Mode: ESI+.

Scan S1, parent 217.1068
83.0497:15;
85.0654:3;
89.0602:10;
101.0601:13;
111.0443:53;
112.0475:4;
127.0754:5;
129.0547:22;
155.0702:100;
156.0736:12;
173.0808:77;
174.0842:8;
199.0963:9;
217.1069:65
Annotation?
Ion formula C10H17O5+; adduct and structure open. May be an in-source fragment. (p = 0.99). tR 2 s.
Peak assignments: m/z 217.1069 precursor; m/z 199.0963 C10H15O4+; m/z 129.0547 C6H9O3+; m/z 127.0754 C7H11O2+; m/z 111.0443 C6H7O2+; m/z 101.0601 C5H9O2+; m/z 89.0602 C4H9O2+; m/z 83.0497 C5H7O+

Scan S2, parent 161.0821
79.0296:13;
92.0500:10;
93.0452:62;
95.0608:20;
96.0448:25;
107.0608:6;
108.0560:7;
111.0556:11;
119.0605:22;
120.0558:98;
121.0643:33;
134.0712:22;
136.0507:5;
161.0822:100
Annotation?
Ion formula C8H9N4+; adduct and structure open. (p = 1.00). tR 3 s.
Peak assignments: m/z 161.0822 precursor; m/z 134.0712 C7H8N3+; m/z 120.0558 C6H6N3+; m/z 119.0605 C7H7N2+; m/z 108.0560 C5H6N3+; m/z 107.0608 C6H7N2+; m/z 95.0608 C5H7N2+; m/z 93.0452 C5H5N2+; m/z 92.0500 C6H6N+; m/z 79.0296 C4H3N2+

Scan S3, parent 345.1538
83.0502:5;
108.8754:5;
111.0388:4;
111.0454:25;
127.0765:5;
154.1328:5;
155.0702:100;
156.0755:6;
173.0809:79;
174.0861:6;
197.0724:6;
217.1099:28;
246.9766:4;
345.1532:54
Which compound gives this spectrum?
Ion formula C16H25O8+; adduct and structure open. (p = 0.99). tR 6 s.
Peak assignments: m/z 345.1532 precursor; m/z 217.1099 C10H17O5+; m/z 127.0765 C7H11O2+; m/z 111.0454 C6H7O2+; m/z 83.0502 C5H7O+

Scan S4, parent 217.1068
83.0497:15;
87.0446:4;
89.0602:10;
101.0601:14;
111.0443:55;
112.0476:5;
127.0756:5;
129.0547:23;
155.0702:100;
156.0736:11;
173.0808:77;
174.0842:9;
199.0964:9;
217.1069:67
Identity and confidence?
Ion formula C10H17O5+; adduct and structure open. May be an in-source fragment. (p = 0.99). tR 8 s.
Peak assignments: m/z 217.1069 precursor; m/z 199.0964 C10H15O4+; m/z 129.0547 C6H9O3+; m/z 127.0756 C7H11O2+; m/z 111.0443 C6H7O2+; m/z 101.0601 C5H9O2+; m/z 89.0602 C4H9O2+; m/z 87.0446 C4H7O2+; m/z 83.0497 C5H7O+

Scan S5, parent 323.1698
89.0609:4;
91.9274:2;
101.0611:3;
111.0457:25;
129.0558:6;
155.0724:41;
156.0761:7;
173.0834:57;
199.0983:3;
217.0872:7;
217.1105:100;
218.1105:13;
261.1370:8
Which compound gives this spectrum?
Ion formula C14H27O8+; adduct and structure open. (p = 0.98). tR 9 s.
Peak assignments: m/z 261.1370 C12H21O6+; m/z 217.1105 C10H17O5+; m/z 129.0558 C6H9O3+; m/z 111.0457 C6H7O2+

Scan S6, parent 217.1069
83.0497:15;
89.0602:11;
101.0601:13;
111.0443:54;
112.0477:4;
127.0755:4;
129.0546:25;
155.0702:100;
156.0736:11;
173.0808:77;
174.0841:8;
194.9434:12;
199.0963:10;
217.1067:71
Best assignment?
Ion formula C10H17O5+; adduct and structure open. May be an in-source fragment. (p = 0.99). tR 14 s.
Peak assignments: m/z 217.1067 precursor; m/z 199.0963 C10H15O4+; m/z 129.0546 C6H9O3+; m/z 127.0755 C7H11O2+; m/z 111.0443 C6H7O2+; m/z 101.0601 C5H9O2+; m/z 89.0602 C4H9O2+; m/z 83.0497 C5H7O+

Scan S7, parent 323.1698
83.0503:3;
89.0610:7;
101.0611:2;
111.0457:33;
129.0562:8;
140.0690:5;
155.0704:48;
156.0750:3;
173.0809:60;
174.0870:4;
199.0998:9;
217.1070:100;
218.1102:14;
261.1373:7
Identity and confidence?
Ion formula C14H27O8+; adduct and structure open. (p = 0.98). tR 15 s.
Peak assignments: m/z 261.1373 C12H21O6+; m/z 217.1070 C10H17O5+; m/z 129.0562 C6H9O3+; m/z 111.0457 C6H7O2+; m/z 89.0610 C4H9O2+

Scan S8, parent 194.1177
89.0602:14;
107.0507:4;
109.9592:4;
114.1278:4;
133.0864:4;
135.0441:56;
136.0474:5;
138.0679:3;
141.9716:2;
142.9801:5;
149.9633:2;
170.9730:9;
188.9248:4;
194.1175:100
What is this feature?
Ion formula C11H16NO2+; adduct and structure open. (p = 0.99). tR 16 s.
Peak assignments: m/z 194.1175 precursor; m/z 135.0441 C8H7O2+; m/z 107.0507 C7H7O+

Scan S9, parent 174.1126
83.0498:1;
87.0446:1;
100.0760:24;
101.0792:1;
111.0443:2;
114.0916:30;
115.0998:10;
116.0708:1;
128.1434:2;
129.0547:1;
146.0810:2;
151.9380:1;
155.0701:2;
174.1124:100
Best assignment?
Ion formula C8H16NO3+; adduct and structure open. (p = 0.99). tR 18 s.
Peak assignments: m/z 174.1124 precursor; m/z 146.0810 C6H12NO3+; m/z 114.0916 C6H12NO+; m/z 111.0443 C6H7O2+; m/z 100.0760 C5H10NO+

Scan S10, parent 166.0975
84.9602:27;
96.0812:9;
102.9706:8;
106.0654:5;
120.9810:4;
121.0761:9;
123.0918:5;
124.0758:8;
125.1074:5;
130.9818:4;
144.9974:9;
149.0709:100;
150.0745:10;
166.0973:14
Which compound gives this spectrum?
Ion C8H12N3O+, likely [M+H]+ of C8H11N3O; structure open. (p = 0.97). tR 18 s.
Peak assignments: m/z 166.0973 precursor; m/z 149.0709 C8H9N2O+; m/z 124.0758 C7H10NO+; m/z 123.0918 C7H11N2+; m/z 121.0761 C7H9N2+; m/z 106.0654 C7H8N+; m/z 96.0812 C6H10N+
Structure candidates for C8H11N3O [M+H]+, most likely first: (3-amino-4-methylphenyl)urea, Cc1ccc(NC(N)=O)cc1N (0.17); (5-amino-2-methylphenyl)urea, Cc1ccc(N)cc1NC(N)=O (0.03); something else (0.80)

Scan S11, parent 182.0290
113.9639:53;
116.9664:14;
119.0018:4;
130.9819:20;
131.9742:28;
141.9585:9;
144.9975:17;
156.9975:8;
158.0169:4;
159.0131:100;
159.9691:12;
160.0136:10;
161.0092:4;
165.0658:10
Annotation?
No confident match or formula. tR 22 s.

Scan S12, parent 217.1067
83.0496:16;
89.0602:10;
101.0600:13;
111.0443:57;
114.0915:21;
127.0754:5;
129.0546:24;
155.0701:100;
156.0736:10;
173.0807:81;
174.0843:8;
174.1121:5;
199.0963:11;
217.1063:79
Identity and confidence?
Ion formula C10H17O5+; adduct and structure open. (p = 0.99). tR 25 s.
Peak assignments: m/z 217.1063 precursor; m/z 199.0963 C10H15O4+; m/z 129.0546 C6H9O3+; m/z 127.0754 C7H11O2+; m/z 111.0443 C6H7O2+; m/z 101.0600 C5H9O2+; m/z 89.0602 C4H9O2+; m/z 83.0496 C5H7O+

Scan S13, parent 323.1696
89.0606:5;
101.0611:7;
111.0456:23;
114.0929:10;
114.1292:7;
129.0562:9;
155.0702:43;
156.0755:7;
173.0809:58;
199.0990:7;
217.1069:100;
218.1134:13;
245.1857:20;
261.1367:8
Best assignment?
Ion formula C14H27O8+; adduct and structure open. Class: Fatty Acyls. (p = 0.98). tR 26 s.
Peak assignments: m/z 261.1367 C12H21O6+; m/z 217.1069 C10H17O5+; m/z 129.0562 C6H9O3+; m/z 111.0456 C6H7O2+; m/z 101.0611 C5H9O2+; m/z 89.0606 C4H9O2+

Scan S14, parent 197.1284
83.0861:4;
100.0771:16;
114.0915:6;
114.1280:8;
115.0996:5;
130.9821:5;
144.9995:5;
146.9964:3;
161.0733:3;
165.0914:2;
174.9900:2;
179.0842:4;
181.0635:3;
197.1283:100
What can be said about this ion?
Ion formula C10H17N2O2+; adduct and structure open. (p = 0.98). tR 26 s.
Peak assignments: m/z 197.1283 precursor; m/z 114.1280 C7H16N+; m/z 114.0915 C6H12NO+; m/z 100.0771 C5H10NO+; m/z 83.0861 C6H11+

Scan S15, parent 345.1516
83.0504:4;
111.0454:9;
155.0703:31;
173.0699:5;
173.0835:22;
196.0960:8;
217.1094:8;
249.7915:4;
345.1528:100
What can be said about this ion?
Ion formula C16H25O8+; adduct and structure open. (p = 0.99). tR 27 s.
Peak assignments: m/z 345.1528 precursor; m/z 217.1094 C10H17O5+; m/z 111.0454 C6H7O2+; m/z 83.0504 C5H7O+

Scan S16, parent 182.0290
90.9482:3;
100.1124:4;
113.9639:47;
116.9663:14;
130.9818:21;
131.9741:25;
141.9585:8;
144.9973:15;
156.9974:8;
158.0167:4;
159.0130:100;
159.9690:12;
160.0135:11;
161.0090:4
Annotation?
Not annotated. tR 28 s.

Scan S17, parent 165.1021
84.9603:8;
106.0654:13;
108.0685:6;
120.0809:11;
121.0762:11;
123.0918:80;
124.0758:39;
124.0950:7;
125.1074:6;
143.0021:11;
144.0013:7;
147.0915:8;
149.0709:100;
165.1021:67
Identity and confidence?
Ion formula C9H13N2O+; adduct and structure open. (p = 0.97). tR 31 s.
Peak assignments: m/z 165.1021 precursor; m/z 149.0709 C8H9N2O+; m/z 147.0915 C9H11N2+; m/z 124.0758 C7H10NO+; m/z 123.0918 C7H11N2+; m/z 121.0762 C7H9N2+; m/z 120.0809 C8H10N+; m/z 106.0654 C7H8N+

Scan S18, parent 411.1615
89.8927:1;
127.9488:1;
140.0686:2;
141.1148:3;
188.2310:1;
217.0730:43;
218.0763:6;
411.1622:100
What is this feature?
Ion formula C18H28NaO9+; adduct and structure open. Another ion of the same compound would help confirm this. (p = 0.97). tR 32 s.
Peak assignments: m/z 411.1622 precursor; m/z 217.0730 C9H13O6+

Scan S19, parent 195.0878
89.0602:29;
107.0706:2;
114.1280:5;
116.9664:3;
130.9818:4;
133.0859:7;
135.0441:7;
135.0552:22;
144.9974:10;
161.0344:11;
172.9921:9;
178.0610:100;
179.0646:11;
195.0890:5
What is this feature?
Ion formula C8H11N4O2+; adduct and structure open. (p = 1.00). tR 34 s.
Peak assignments: m/z 195.0890 precursor; m/z 178.0610 C8H8N3O2+; m/z 135.0552 C7H7N2O+
Structure candidates for C8H10N4O2 [M+H]+, most likely first: [3-(carbamoylamino)phenyl]urea, NC(=O)Nc1cccc(NC(N)=O)c1 (0.38); 3-(2-carbamoylhydrazinyl)benzamide, NC(=O)NNc1cccc(C(N)=O)c1 (0.04); something else (0.58)

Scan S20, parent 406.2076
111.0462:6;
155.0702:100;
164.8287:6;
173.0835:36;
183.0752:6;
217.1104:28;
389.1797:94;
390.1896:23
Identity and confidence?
Ion formula C18H32NO9+; adduct and structure open. Class: Carboxylic acids and derivatives. (p = 0.99). tR 35 s.
Peak assignments: m/z 389.1797 C18H29O9+; m/z 111.0462 C6H7O2+

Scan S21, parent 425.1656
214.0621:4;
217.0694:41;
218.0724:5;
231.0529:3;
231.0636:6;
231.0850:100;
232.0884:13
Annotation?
Not annotated. tR 37 s.

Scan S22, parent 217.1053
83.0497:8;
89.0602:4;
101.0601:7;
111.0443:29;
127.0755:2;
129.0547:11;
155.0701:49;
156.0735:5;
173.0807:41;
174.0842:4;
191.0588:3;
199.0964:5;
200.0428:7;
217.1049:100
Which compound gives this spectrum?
No annotation. tR 38 s.

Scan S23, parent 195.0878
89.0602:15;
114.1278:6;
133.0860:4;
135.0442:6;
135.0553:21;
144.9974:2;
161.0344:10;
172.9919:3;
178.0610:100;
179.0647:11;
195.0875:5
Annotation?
Ion formula C8H11N4O2+; adduct and structure open. (p = 1.00). tR 40 s.
Peak assignments: m/z 195.0875 precursor; m/z 178.0610 C8H8N3O2+; m/z 135.0553 C7H7N2O+

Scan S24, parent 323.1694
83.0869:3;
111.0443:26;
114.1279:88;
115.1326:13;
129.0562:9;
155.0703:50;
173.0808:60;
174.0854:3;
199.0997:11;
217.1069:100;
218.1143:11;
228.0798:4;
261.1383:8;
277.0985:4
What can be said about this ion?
Ion formula C14H27O8+; adduct and structure open. (p = 0.99). tR 40 s.
Peak assignments: m/z 217.1069 C10H17O5+; m/z 129.0562 C6H9O3+; m/z 111.0443 C6H7O2+

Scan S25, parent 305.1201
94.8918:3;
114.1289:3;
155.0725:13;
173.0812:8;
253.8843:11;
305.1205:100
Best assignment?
No annotation. tR 41 s.

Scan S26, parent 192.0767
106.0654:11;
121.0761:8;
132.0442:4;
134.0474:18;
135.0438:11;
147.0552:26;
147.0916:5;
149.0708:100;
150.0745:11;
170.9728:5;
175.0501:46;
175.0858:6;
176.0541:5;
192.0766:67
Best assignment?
Ion formula C9H10N3O2+; adduct and structure open. (p = 1.00). tR 41 s.
Peak assignments: m/z 192.0766 precursor; m/z 175.0501 C9H7N2O2+; m/z 149.0708 C8H9N2O+; m/z 147.0552 C8H7N2O+; m/z 135.0438 C8H7O2+; m/z 132.0442 C8H6NO+; m/z 121.0761 C7H9N2+; m/z 106.0654 C7H8N+

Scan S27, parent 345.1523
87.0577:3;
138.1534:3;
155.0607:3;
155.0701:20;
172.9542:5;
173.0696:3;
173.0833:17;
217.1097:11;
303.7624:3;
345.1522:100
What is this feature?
Ion formula C14H26NaO8+; adduct and structure open. Class: Fatty Acyls. Another ion of the same compound would help confirm this. (p = 0.97). tR 42 s.
Peak assignments: m/z 345.1522 precursor; m/z 217.1097 C10H17O5+

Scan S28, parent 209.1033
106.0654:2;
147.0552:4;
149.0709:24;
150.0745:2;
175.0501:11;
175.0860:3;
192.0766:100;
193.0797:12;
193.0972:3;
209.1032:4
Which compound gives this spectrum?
Ion formula C9H13N4O2+; adduct and structure open. (p = 1.00). tR 43 s.
Peak assignments: m/z 209.1032 precursor; m/z 192.0766 C9H10N3O2+; m/z 149.0709 C8H9N2O+

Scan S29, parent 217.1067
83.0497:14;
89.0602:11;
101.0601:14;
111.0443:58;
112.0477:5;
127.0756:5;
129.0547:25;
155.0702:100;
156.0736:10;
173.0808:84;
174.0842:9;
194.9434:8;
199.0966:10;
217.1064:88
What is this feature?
Ion formula C10H17O5+; adduct and structure open. May be an in-source fragment. (p = 0.99). tR 44 s.
Peak assignments: m/z 217.1064 precursor; m/z 199.0966 C10H15O4+; m/z 129.0547 C6H9O3+; m/z 127.0756 C7H11O2+; m/z 111.0443 C6H7O2+; m/z 101.0601 C5H9O2+; m/z 89.0602 C4H9O2+; m/z 83.0497 C5H7O+

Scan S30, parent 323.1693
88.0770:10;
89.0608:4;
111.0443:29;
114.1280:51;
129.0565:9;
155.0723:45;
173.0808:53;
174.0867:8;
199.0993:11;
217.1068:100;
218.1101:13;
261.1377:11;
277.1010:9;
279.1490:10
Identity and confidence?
Ion formula C14H27O8+; adduct and structure open. (p = 0.98). tR 46 s.
Peak assignments: m/z 261.1377 C12H21O6+; m/z 217.1068 C10H17O5+; m/z 129.0565 C6H9O3+; m/z 111.0443 C6H7O2+; m/z 89.0608 C4H9O2+

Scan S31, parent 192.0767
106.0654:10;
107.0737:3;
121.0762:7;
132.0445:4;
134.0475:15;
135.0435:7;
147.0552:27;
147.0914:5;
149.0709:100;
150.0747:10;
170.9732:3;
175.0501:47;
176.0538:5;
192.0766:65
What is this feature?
Ion formula C9H10N3O2+; adduct and structure open. (p = 1.00). tR 47 s.
Peak assignments: m/z 192.0766 precursor; m/z 175.0501 C9H7N2O2+; m/z 149.0709 C8H9N2O+; m/z 147.0552 C8H7N2O+; m/z 132.0445 C8H6NO+; m/z 121.0762 C7H9N2+; m/z 106.0654 C7H8N+

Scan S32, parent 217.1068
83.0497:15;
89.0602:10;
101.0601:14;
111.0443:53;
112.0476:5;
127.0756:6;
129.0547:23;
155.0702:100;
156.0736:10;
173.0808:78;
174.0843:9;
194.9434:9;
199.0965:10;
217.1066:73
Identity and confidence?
Ion formula C10H17O5+; adduct and structure open. May be an in-source fragment. (p = 0.99). tR 50 s.
Peak assignments: m/z 217.1066 precursor; m/z 199.0965 C10H15O4+; m/z 129.0547 C6H9O3+; m/z 127.0756 C7H11O2+; m/z 111.0443 C6H7O2+; m/z 101.0601 C5H9O2+; m/z 89.0602 C4H9O2+; m/z 83.0497 C5H7O+

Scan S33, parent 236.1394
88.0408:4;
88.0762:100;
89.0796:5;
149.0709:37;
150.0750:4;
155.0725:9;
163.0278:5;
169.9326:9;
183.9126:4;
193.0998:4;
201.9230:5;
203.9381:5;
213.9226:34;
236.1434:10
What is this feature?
Ion C12H18N3O2+, likely [M+H]+ of C12H17N3O2; structure open. (p = 0.96). tR 52 s.
Peak assignments: m/z 149.0709 C8H9N2O+; m/z 88.0762 C4H10NO+; m/z 88.0408 C3H6NO2+
Structure candidates for C12H17N3O2 [M+H]+, most likely first: N-(3-amino-4-methylphenyl)morpholine-4-carboxamide, Cc1ccc(NC(=O)N2CCOCC2)cc1N (0.23); N-(5-amino-2-methylphenyl)morpholine-4-carboxamide, Cc1ccc(N)cc1NC(=O)N1CCOCC1 (0.05); something else (0.72)

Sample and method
Source: Homo sapiens
MS platform: Q Exactive
Preparation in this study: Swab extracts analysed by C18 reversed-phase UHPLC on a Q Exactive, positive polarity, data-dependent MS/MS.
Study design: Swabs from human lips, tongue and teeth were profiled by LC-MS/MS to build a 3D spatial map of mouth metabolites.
Material: mouth swab
Method: C18 RP-UHPLC, Q Exactive, positive mode
Title: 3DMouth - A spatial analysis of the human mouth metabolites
